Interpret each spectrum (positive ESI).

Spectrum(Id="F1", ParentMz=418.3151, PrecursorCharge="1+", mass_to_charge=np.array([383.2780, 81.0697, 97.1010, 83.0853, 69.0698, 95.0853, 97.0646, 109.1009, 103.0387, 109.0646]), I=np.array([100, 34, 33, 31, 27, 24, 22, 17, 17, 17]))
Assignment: Ion C22H44NO6+, likely [M+NH4]+ of C22H40O6; structure open. Confidence 0.99. It comes off at 6.6 min.
Fragment ions: 383.2780 = C22H39O5+ loss of H2O + NH3; 109.1009 = C8H13+; 109.0646 = C7H9O+; 103.0387 = C4H7O3+; 97.1010 = C7H13+; 97.0646 = C6H9O+; 95.0853 = C7H11+; 83.0853 = C6H11+; 81.0697 = C6H9+; 69.0698 = C5H9+

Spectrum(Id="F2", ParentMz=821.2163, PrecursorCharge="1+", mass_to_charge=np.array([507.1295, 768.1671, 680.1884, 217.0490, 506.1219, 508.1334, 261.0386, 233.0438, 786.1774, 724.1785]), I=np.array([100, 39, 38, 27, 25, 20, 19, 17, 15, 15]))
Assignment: Unknown. It comes off at 6.6 min.

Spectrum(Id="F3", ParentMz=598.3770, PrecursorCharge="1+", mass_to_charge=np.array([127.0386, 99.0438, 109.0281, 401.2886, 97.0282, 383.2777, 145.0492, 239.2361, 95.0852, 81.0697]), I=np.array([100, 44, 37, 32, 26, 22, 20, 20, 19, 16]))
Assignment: Ion C28H56NO12+, likely [M+NH4]+ of C28H52O12; structure open. Confidence 0.97. It comes off at 6.7 min.
Fragment ions: 401.2886 = C22H41O6+; 239.2361 = C16H31O+; 145.0492 = C6H9O4+; 127.0386 = C6H7O3+; 109.0281 = C6H5O2+; 99.0438 = C5H7O2+; 97.0282 = C5H5O2+; 95.0852 = C7H11+; 81.0697 = C6H9+

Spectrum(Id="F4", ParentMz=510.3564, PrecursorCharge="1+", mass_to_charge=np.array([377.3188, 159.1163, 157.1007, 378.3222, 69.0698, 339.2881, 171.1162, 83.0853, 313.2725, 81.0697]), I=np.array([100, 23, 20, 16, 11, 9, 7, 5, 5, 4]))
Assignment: Best ion formula, uncertain: C32H48NO4+. Confidence 0.88. It comes off at 6.8 min.
Fragment ions: 377.3188 = C28H41+; 339.2881 = C21H39O3+; 313.2725 = C19H37O3+; 171.1162 = C13H15+; 159.1163 = C12H15+; 157.1007 = C12H13+; 83.0853 = C6H11+; 69.0698 = C5H9+

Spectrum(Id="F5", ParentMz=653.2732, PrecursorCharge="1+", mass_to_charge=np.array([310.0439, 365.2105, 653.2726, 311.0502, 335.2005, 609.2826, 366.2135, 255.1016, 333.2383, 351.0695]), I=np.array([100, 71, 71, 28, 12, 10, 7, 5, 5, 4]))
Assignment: Unassigned. It comes off at 6.9 min.

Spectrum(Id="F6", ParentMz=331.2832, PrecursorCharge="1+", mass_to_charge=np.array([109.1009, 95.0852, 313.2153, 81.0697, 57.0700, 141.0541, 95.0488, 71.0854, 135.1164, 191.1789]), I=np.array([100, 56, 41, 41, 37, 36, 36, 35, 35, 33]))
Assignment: Ion C19H39O4+, likely [M+H]+ of C19H38O4; structure open. Confidence 1.00. It comes off at 6.9 min.
Fragment ions: 135.1164 = C10H15+; 109.1009 = C8H13+; 95.0852 = C7H11+; 95.0488 = C6H7O+; 81.0697 = C6H9+; 71.0854 = C5H11+; 57.0700 = C4H9+

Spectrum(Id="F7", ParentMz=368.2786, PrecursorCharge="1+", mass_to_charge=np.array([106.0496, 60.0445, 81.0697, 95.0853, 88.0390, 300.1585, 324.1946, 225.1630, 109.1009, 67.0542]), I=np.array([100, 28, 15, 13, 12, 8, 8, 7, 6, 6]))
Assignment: The ion is C21H38NO4+. Class: Carboxylic acids and derivatives. Confidence 1.00. It comes off at 6.9 min.
Fragment ions: 109.1009 = C8H13+; 106.0496 = C3H8NO3+; 95.0853 = C7H11+; 88.0390 = C3H6NO2+; 81.0697 = C6H9+; 67.0542 = C5H7+; 60.0445 = C2H6NO+

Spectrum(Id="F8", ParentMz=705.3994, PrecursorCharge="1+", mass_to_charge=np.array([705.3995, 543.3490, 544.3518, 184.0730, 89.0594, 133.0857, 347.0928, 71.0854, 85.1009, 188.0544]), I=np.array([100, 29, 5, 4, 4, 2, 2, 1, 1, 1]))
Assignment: Ion C33H62NaO14+, likely [M+Na]+ of C33H62O14; structure open. Confidence 0.94. It comes off at 7.0 min.
Fragment ions: 705.3995 = precursor; 543.3490 = C27H52NaO9+; 347.0928 = C12H20NaO10+; 184.0730 = C9H12O4+•; 133.0857 = C6H13O3+; 89.0594 = C4H9O2+; 71.0854 = C5H11+

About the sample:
Species: Alternaria
Acquired on: Q Exactive
Preparation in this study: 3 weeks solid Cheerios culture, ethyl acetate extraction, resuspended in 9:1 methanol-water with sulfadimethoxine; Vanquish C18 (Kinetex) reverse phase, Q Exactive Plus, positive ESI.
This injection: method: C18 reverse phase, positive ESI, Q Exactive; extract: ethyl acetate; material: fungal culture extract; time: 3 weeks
Data set: Chemical and Genetic Fungal Diversity
MassIVE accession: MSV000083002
